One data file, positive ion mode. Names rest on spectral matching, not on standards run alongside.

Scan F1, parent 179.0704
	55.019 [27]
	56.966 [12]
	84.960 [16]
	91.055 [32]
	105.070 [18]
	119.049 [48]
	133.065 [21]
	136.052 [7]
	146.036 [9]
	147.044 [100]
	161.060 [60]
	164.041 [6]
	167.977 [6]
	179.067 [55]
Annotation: Putatively Coniferyl aldehyde (C10H10O3, [M+H]+): COc1cc(C=CC=O)ccc1O. Retention time: 189 s.
Assigned peaks: 161.060: C10H9O2+ | 147.044: C9H7O2+ coumaroyl acylium | 133.065: C9H9O+ | 119.049: C8H7O+ | 105.070: C8H9+ | 91.055: C7H7+ benzyl/tropylium | 55.019: C3H3O+

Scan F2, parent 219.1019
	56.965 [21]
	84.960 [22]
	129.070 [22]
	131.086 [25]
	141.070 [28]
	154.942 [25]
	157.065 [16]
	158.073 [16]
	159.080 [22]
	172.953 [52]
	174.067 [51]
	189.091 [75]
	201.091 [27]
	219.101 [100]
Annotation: Ion formula C13H15O3+; adduct and structure open. Retention time: 190 s.
Assigned peaks: 219.101: C13H15O3+ precursor | 201.091: C13H13O2+ | 189.091: C12H13O2+ | 174.067: C11H10O2+• | 159.080: C11H11O+ | 158.073: C11H10O+• | 157.065: C11H9O+ | 141.070: C11H9+ | 131.086: C10H11+ | 129.070: C10H9+

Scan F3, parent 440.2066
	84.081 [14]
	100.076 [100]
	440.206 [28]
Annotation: Formula C25H29NO6 ([M+H]+), rings plus double bonds: 12. No structure assigned. Retention time: 214 s.
Assigned peaks: 440.206: C25H30NO6+ precursor | 100.076: C5H10NO+ | 84.081: C5H10N+

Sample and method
Mass spectrometer: Q Exactive Plus
Study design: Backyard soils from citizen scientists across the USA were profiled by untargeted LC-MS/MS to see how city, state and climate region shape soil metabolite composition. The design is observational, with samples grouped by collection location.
Sample metadata: material: backyard soil; method: C18 reverse phase, positive mode, Q Exactive Plus; extract: methanol/dichloromethane/ethyl acetate/acetonitrile 1:1:1:1; state: CA; setting: city: Ladera Ranch
Title: Universtiy of Oklahoma USA soils 2019
Tags: soil, citizen science
MassIVE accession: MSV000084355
